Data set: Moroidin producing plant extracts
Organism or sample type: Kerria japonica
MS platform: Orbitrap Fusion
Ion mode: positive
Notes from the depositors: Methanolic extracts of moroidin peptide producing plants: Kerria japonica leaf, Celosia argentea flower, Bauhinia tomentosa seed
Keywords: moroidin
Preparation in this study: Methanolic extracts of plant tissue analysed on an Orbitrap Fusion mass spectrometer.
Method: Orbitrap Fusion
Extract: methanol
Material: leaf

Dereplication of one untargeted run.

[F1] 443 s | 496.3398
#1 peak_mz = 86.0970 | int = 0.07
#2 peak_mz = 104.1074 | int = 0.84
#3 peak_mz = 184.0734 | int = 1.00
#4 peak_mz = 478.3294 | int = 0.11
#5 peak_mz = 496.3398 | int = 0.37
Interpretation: LPC 16:0, C24H50NO7P, [M+H]+; lysophosphatidylcholine by its class-specific fragments.
Peaks: 496.3398 = C24H51NO7P+ (precursor); 478.3294 = C24H49NO6P+ (H2O lost); 184.0734 = C5H15NO4P+; 104.1074 = C5H14NO+; 86.0970 = C5H12N+

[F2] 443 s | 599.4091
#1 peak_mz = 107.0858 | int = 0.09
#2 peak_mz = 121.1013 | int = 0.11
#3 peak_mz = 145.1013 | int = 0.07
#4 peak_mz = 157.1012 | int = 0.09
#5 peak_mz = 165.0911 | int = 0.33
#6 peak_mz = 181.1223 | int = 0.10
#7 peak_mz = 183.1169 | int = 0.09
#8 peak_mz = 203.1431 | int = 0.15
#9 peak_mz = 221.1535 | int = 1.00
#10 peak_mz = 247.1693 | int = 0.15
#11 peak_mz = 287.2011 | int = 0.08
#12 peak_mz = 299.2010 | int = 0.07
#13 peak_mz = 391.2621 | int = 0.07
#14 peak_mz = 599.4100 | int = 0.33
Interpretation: Tentative composition C40H55O4+. Confidence 0.81.
Peaks: 599.4100 = C40H55O4+ (precursor); 299.2010 = C20H27O2+; 287.2011 = C19H27O2+; 247.1693 = C16H23O2+; 221.1535 = C14H21O2+; 203.1431 = C14H19O+; 183.1169 = C14H15+; 181.1223 = C11H17O2+; 165.0911 = C10H13O2+; 157.1012 = C12H13+; 145.1013 = C11H13+; 121.1013 = C9H13+; 107.0858 = C8H11+

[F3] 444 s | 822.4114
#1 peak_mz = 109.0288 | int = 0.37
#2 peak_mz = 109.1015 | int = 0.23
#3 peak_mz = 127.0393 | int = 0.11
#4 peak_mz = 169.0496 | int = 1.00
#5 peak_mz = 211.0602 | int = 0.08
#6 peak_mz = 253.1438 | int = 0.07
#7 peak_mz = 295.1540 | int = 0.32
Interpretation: Likely formula C38H60O18 ([M+NH4]+, ion C38H64NO18+). Confidence 0.93.
Peaks: 295.1540 = C16H23O5+; 253.1438 = C14H21O4+; 211.0602 = C10H11O5+; 169.0496 = C8H9O4+; 127.0393 = C6H7O3+; 109.1015 = C8H13+; 109.0288 = C6H5O2+

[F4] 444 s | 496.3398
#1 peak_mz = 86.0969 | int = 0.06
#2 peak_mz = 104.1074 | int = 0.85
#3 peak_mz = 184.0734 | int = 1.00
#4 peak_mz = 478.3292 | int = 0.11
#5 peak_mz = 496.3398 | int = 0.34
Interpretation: lysophosphatidylcholine; LPC 16:0; C24H50NO7P; [M+H]+.
Peaks: 496.3398 = C24H51NO7P+ (precursor); 478.3292 = C24H49NO6P+ (H2O lost); 184.0734 = C5H15NO4P+; 104.1074 = C5H14NO+; 86.0969 = C5H12N+

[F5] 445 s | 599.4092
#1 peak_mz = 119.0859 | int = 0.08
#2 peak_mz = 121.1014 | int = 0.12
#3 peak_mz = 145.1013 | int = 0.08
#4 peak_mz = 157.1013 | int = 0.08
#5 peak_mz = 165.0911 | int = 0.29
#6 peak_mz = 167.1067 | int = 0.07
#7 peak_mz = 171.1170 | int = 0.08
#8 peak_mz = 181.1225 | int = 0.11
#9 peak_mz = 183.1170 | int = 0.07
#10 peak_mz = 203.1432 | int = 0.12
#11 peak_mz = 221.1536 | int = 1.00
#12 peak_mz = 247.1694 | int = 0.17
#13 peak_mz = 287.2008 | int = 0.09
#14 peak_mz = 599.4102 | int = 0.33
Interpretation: Tentative composition C40H55O4+. Confidence 0.81.
Peaks: 599.4102 = C40H55O4+ (precursor); 287.2008 = C19H27O2+; 247.1694 = C16H23O2+; 221.1536 = C14H21O2+; 203.1432 = C14H19O+; 183.1170 = C14H15+; 181.1225 = C11H17O2+; 171.1170 = C13H15+; 167.1067 = C10H15O2+; 165.0911 = C10H13O2+; 157.1013 = C12H13+; 145.1013 = C11H13+; 121.1014 = C9H13+; 119.0859 = C9H11+

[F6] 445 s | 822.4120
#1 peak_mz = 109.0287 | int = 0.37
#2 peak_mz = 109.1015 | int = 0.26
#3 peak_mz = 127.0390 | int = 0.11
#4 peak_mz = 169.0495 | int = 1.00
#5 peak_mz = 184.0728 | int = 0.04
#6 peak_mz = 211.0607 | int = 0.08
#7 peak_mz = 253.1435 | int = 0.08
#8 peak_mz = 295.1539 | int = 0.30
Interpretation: Likely formula C38H60O18 ([M+NH4]+, ion C38H64NO18+). Confidence 0.93.
Peaks: 295.1539 = C16H23O5+; 253.1435 = C14H21O4+; 211.0607 = C10H11O5+; 169.0495 = C8H9O4+; 127.0390 = C6H7O3+; 109.1015 = C8H13+; 109.0287 = C6H5O2+

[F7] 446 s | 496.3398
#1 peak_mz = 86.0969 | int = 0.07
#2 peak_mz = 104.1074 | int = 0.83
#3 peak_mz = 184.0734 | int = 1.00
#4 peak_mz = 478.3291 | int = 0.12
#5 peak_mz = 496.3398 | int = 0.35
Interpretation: Fragments are those of a lysophosphatidylcholine. Mass fits LPC 16:0, C24H50NO7P, as [M+H]+.
Peaks: 496.3398 = C24H51NO7P+ (precursor); 478.3291 = C24H49NO6P+ (H2O lost); 184.0734 = C5H15NO4P+; 104.1074 = C5H14NO+; 86.0969 = C5H12N+

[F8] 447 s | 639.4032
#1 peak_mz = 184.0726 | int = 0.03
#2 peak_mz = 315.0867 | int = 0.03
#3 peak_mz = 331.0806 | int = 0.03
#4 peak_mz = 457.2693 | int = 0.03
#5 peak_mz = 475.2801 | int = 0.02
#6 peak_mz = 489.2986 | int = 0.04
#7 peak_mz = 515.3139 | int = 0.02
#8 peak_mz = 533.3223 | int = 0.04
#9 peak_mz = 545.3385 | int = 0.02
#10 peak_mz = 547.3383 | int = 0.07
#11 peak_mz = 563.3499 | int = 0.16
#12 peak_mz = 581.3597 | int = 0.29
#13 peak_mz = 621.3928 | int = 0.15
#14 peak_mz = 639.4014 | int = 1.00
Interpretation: Unknown.

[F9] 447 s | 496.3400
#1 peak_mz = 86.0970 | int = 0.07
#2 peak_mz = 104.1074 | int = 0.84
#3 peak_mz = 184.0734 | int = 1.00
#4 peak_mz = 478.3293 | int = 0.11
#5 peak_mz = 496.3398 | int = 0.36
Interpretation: LPC 16:0, C24H50NO7P, [M+H]+; lysophosphatidylcholine by its class-specific fragments. The spectrum gives chain length, not branching or attachment site.
Peaks: 496.3398 = C24H51NO7P+ (precursor); 478.3293 = C24H49NO6P+ (H2O lost); 184.0734 = C5H15NO4P+; 104.1074 = C5H14NO+; 86.0970 = C5H12N+

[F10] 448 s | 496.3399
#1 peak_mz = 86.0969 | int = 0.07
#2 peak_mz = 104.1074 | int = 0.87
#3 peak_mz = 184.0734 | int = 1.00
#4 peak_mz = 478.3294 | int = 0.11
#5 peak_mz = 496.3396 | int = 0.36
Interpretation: Fragments are those of a lysophosphatidylcholine. Mass fits LPC 16:0, C24H50NO7P, as [M+H]+.
Peaks: 496.3396 = C24H51NO7P+ (precursor); 478.3294 = C24H49NO6P+ (H2O lost); 184.0734 = C5H15NO4P+; 104.1074 = C5H14NO+; 86.0969 = C5H12N+

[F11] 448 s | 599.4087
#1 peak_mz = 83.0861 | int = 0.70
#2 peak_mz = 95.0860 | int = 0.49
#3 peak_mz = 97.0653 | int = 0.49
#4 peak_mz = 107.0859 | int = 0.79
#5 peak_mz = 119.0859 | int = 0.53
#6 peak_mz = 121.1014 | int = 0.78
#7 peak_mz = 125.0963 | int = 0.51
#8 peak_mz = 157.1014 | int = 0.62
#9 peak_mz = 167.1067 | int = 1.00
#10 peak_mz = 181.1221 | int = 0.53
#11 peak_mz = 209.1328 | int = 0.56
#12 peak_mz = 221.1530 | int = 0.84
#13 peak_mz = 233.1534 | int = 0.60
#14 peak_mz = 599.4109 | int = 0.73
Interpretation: Composition C40H55O4+; not identified further. Confidence 0.91.
Peaks: 599.4109 = C40H55O4+ (precursor); 233.1534 = C15H21O2+; 221.1530 = C14H21O2+; 209.1328 = C16H17+; 181.1221 = C11H17O2+; 167.1067 = C10H15O2+; 157.1014 = C12H13+; 125.0963 = C8H13O+; 121.1014 = C9H13+; 119.0859 = C9H11+; 107.0859 = C8H11+; 97.0653 = C6H9O+; 95.0860 = C7H11+; 83.0861 = C6H11+

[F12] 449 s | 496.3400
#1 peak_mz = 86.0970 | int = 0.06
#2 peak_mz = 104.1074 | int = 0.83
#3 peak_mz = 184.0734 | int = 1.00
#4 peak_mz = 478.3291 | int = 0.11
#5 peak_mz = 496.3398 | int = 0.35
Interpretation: [M+H]+ of LPC 16:0, C24H50NO7P (rule-based lipid annotation). Branching and the place of the chain on the backbone are not determined.
Peaks: 496.3398 = C24H51NO7P+ (precursor); 478.3291 = C24H49NO6P+ (H2O lost); 184.0734 = C5H15NO4P+; 104.1074 = C5H14NO+; 86.0970 = C5H12N+

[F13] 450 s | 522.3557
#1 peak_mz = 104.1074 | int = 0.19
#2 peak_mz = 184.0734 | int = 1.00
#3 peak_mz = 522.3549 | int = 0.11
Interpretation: Composition C26H53NO7P+; not identified further. Likely class: Glycerophospholipids. Confidence 1.00.
Peaks: 522.3549 = C26H53NO7P+ (precursor); 184.0734 = C5H15NO4P+; 104.1074 = C5H14NO+

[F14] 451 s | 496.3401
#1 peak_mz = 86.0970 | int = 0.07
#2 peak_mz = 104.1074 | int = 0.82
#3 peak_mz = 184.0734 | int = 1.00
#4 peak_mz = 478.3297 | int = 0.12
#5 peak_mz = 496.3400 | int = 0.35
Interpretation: LPC 16:0, C24H50NO7P, [M+H]+; lysophosphatidylcholine by its class-specific fragments.
Peaks: 496.3400 = C24H51NO7P+ (precursor); 478.3297 = C24H49NO6P+ (H2O lost); 184.0734 = C5H15NO4P+; 104.1074 = C5H14NO+; 86.0970 = C5H12N+

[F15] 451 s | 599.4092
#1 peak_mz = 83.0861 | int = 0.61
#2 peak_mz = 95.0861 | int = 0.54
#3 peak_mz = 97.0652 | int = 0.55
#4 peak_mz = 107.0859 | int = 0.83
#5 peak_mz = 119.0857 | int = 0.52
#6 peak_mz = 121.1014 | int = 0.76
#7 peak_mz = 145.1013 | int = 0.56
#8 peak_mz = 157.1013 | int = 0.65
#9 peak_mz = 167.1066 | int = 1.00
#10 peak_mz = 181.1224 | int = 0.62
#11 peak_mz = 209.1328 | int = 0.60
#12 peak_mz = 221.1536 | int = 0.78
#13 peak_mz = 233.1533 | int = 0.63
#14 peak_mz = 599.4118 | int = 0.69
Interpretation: Tentative composition C40H55O4+. Confidence 0.76.
Peaks: 599.4118 = C40H55O4+ (precursor); 233.1533 = C15H21O2+; 221.1536 = C14H21O2+; 209.1328 = C16H17+; 181.1224 = C11H17O2+; 167.1066 = C10H15O2+; 157.1013 = C12H13+; 145.1013 = C11H13+; 121.1014 = C9H13+; 119.0857 = C9H11+; 107.0859 = C8H11+; 97.0652 = C6H9O+; 95.0861 = C7H11+; 83.0861 = C6H11+

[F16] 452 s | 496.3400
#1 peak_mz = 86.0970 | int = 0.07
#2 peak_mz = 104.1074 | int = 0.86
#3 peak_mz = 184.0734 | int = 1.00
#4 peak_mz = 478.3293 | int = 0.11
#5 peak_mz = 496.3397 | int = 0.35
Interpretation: Fragments are those of a lysophosphatidylcholine. Mass fits LPC 16:0, C24H50NO7P, as [M+H]+. The spectrum gives chain length, not branching or attachment site.
Peaks: 496.3397 = C24H51NO7P+ (precursor); 478.3293 = C24H49NO6P+ (H2O lost); 184.0734 = C5H15NO4P+; 104.1074 = C5H14NO+; 86.0970 = C5H12N+

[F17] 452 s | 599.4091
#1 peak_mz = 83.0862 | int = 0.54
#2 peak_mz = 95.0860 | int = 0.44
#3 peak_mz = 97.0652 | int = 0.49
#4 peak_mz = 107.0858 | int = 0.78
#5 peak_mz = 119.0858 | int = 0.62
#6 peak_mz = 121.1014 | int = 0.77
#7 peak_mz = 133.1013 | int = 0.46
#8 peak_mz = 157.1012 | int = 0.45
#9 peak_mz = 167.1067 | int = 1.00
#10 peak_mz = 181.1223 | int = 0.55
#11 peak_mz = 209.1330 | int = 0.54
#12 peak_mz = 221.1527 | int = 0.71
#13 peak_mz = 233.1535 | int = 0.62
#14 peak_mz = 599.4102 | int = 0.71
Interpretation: Composition C40H55O4+; not identified further. Likely class: Prenol lipids. Confidence 0.91.
Peaks: 599.4102 = C40H55O4+ (precursor); 233.1535 = C15H21O2+; 209.1330 = C16H17+; 181.1223 = C11H17O2+; 167.1067 = C10H15O2+; 157.1012 = C12H13+; 133.1013 = C10H13+; 121.1014 = C9H13+; 119.0858 = C9H11+; 107.0858 = C8H11+; 97.0652 = C6H9O+; 95.0860 = C7H11+; 83.0862 = C6H11+

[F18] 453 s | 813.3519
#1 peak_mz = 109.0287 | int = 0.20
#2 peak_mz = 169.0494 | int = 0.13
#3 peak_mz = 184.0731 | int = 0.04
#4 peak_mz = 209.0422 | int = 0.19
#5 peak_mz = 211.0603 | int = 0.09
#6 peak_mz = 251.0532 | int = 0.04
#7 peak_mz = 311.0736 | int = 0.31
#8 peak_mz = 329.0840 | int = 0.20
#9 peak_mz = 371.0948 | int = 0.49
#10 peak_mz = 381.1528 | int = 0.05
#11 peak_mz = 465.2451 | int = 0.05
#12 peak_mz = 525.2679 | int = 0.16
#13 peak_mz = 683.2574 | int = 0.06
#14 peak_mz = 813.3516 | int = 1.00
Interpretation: Likely formula C37H58O18 ([M+Na]+, ion C37H58NaO18+). Confidence 0.93.
Peaks: 813.3516 = C37H58NaO18+ (precursor); 525.2679 = C25H42NaO10+; 465.2451 = C23H38NaO8+; 381.1528 = C17H26NaO8+; 371.0948 = C14H20NaO10+; 329.0840 = C12H18NaO9+; 311.0736 = C12H16NaO8+; 251.0532 = C10H12NaO6+; 211.0603 = C10H11O5+; 209.0422 = C8H10NaO5+; 169.0494 = C8H9O4+; 109.0287 = C6H5O2+

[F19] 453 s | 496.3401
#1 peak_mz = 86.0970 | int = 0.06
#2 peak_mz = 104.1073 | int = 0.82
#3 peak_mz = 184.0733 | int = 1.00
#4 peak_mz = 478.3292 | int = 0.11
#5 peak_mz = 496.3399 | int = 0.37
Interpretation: Level 3: LPC 16:0 | C24H50NO7P | [M+H]+.
Peaks: 496.3399 = C24H51NO7P+ (precursor); 478.3292 = C24H49NO6P+ (H2O lost); 184.0733 = C5H15NO4P+; 104.1073 = C5H14NO+; 86.0970 = C5H12N+

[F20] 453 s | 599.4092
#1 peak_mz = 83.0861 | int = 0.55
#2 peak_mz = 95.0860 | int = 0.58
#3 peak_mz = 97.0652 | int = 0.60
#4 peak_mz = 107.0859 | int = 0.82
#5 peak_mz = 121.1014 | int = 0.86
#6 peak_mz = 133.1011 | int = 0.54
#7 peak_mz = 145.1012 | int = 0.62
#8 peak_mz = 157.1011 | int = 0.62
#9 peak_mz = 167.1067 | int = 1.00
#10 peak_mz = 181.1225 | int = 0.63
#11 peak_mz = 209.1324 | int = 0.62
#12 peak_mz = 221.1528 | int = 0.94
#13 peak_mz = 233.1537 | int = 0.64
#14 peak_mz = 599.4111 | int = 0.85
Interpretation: Composition C40H55O4+; not identified further. Confidence 0.91.
Peaks: 599.4111 = C40H55O4+ (precursor); 233.1537 = C15H21O2+; 221.1528 = C14H21O2+; 209.1324 = C16H17+; 181.1225 = C11H17O2+; 167.1067 = C10H15O2+; 157.1011 = C12H13+; 145.1012 = C11H13+; 133.1011 = C10H13+; 121.1014 = C9H13+; 107.0859 = C8H11+; 97.0652 = C6H9O+; 95.0860 = C7H11+; 83.0861 = C6H11+

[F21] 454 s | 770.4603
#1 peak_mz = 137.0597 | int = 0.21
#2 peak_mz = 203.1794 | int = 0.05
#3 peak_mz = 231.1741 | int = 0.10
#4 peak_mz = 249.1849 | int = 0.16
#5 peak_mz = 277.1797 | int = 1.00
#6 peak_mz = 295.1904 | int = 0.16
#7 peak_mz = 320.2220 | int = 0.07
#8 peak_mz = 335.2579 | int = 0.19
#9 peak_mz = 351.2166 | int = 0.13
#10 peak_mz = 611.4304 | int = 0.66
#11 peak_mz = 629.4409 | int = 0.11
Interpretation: Unknown.

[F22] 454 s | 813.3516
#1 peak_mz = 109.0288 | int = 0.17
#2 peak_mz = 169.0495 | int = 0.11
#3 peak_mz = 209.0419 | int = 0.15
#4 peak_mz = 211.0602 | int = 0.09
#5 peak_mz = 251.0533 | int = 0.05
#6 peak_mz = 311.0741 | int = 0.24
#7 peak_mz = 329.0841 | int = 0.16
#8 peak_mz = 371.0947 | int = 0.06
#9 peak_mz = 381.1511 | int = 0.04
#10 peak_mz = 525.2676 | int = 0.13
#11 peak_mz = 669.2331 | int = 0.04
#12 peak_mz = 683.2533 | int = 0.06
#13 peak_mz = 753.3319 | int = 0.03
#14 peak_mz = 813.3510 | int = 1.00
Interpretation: Likely formula C37H58O18 ([M+Na]+, ion C37H58NaO18+). Confidence 0.93.
Peaks: 813.3510 = C37H58NaO18+ (precursor); 753.3319 = C35H54NaO16+ (C2H4O2 lost); 683.2533 = C30H44NaO16+ (C7H14O2 lost); 525.2676 = C25H42NaO10+; 371.0947 = C14H20NaO10+; 329.0841 = C12H18NaO9+; 311.0741 = C12H16NaO8+; 251.0533 = C10H12NaO6+; 211.0602 = C10H11O5+; 209.0419 = C8H10NaO5+; 169.0495 = C8H9O4+; 109.0288 = C6H5O2+

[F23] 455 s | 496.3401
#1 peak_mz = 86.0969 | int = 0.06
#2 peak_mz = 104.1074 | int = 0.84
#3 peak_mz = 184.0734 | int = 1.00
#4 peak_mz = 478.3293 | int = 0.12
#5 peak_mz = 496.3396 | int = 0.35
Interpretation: Lipid: LPC 16:0 (C24H50NO7P, [M+H]+). Branching and the place of the chain on the backbone are not determined.
Peaks: 496.3396 = C24H51NO7P+ (precursor); 478.3293 = C24H49NO6P+ (H2O lost); 184.0734 = C5H15NO4P+; 104.1074 = C5H14NO+; 86.0969 = C5H12N+

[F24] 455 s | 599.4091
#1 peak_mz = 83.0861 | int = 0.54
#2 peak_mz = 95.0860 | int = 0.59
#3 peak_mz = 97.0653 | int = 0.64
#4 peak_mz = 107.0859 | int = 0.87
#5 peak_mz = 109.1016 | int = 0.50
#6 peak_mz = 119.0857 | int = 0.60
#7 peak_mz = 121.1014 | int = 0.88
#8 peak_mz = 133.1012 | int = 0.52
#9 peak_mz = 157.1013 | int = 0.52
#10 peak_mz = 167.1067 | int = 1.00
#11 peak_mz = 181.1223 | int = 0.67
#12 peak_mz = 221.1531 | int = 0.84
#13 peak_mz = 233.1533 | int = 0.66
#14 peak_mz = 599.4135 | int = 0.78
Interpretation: Composition C40H55O4+; not identified further. Confidence 0.91.
Peaks: 599.4135 = C40H55O4+ (precursor); 233.1533 = C15H21O2+; 221.1531 = C14H21O2+; 181.1223 = C11H17O2+; 167.1067 = C10H15O2+; 157.1013 = C12H13+; 133.1012 = C10H13+; 121.1014 = C9H13+; 119.0857 = C9H11+; 109.1016 = C8H13+; 107.0859 = C8H11+; 97.0653 = C6H9O+; 95.0860 = C7H11+; 83.0861 = C6H11+

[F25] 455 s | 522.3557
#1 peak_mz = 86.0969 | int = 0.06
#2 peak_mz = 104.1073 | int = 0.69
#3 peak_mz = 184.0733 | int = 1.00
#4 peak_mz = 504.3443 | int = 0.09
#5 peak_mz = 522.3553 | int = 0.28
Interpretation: Lipid: LPC 18:1 (C26H52NO7P, [M+H]+). Double-bond position and branching are not determined.
Peaks: 522.3553 = C26H53NO7P+ (precursor); 504.3443 = C26H51NO6P+ (H2O lost); 184.0733 = C5H15NO4P+; 104.1073 = C5H14NO+; 86.0969 = C5H12N+

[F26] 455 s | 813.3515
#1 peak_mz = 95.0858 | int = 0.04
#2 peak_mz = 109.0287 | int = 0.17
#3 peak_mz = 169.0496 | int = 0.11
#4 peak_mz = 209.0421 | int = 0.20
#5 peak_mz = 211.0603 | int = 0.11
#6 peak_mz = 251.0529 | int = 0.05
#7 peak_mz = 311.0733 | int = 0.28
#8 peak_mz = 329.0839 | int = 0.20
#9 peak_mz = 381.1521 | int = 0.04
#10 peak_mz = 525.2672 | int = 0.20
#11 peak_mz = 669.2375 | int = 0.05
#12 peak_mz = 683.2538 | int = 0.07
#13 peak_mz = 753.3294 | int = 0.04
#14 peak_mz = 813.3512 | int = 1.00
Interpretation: Likely formula C37H58O18 ([M+Na]+, ion C37H58NaO18+). Confidence 0.93.
Peaks: 813.3512 = C37H58NaO18+ (precursor); 753.3294 = C35H54NaO16+ (C2H4O2 lost); 683.2538 = C30H44NaO16+ (C7H14O2 lost); 669.2375 = C29H42NaO16+ (C8H16O2 lost); 525.2672 = C25H42NaO10+; 381.1521 = C17H26NaO8+; 329.0839 = C12H18NaO9+; 311.0733 = C12H16NaO8+; 251.0529 = C10H12NaO6+; 211.0603 = C10H11O5+; 209.0421 = C8H10NaO5+; 169.0496 = C8H9O4+; 109.0287 = C6H5O2+; 95.0858 = C7H11+

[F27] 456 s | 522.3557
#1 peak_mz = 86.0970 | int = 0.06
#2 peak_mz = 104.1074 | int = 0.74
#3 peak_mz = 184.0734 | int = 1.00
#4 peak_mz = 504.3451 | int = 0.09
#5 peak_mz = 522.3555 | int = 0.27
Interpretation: Lipid: LPC 18:1 (C26H52NO7P, [M+H]+).
Peaks: 522.3555 = C26H53NO7P+ (precursor); 504.3451 = C26H51NO6P+ (H2O lost); 184.0734 = C5H15NO4P+; 104.1074 = C5H14NO+; 86.0970 = C5H12N+

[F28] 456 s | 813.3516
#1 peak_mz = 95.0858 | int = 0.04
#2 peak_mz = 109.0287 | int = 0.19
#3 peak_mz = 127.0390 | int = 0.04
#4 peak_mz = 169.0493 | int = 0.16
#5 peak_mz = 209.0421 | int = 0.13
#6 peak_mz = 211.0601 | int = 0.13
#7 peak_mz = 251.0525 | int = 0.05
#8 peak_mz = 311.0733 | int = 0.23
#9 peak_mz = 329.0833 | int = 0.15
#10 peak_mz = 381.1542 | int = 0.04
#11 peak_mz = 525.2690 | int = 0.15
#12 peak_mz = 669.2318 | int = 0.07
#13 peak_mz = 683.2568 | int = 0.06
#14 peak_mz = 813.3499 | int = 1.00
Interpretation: Likely formula C37H58O18 ([M+Na]+, ion C37H58NaO18+). Confidence 0.93.
Peaks: 813.3499 = C37H58NaO18+ (precursor); 381.1542 = C19H25O8+; 311.0733 = C12H16NaO8+; 251.0525 = C10H12NaO6+; 211.0601 = C10H11O5+; 209.0421 = C8H10NaO5+; 169.0493 = C8H9O4+; 127.0390 = C6H7O3+; 109.0287 = C6H5O2+; 95.0858 = C7H11+

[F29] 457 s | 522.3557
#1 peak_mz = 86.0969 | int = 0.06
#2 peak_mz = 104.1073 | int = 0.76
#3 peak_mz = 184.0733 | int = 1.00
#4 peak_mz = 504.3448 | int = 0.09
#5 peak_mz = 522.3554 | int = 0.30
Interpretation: Level 3: LPC 18:1 | C26H52NO7P | [M+H]+. The chain is known only by its carbons and double bonds.
Peaks: 522.3554 = C26H53NO7P+ (precursor); 504.3448 = C26H51NO6P+ (H2O lost); 184.0733 = C5H15NO4P+; 104.1073 = C5H14NO+; 86.0969 = C5H12N+

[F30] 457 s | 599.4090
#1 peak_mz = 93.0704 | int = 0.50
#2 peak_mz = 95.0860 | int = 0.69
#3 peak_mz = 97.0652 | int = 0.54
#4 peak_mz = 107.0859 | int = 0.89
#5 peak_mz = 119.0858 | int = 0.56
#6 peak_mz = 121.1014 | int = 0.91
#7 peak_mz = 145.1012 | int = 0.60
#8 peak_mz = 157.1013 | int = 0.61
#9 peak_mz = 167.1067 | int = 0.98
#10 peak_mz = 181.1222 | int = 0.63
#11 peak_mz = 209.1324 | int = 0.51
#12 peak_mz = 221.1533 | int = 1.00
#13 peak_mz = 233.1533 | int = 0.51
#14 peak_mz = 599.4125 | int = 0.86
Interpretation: Composition C40H55O4+; not identified further. Confidence 0.91.
Peaks: 599.4125 = C40H55O4+ (precursor); 233.1533 = C15H21O2+; 221.1533 = C14H21O2+; 209.1324 = C16H17+; 181.1222 = C11H17O2+; 167.1067 = C10H15O2+; 157.1013 = C12H13+; 145.1012 = C11H13+; 121.1014 = C9H13+; 119.0858 = C9H11+; 107.0859 = C8H11+; 97.0652 = C6H9O+; 95.0860 = C7H11+; 93.0704 = C7H9+
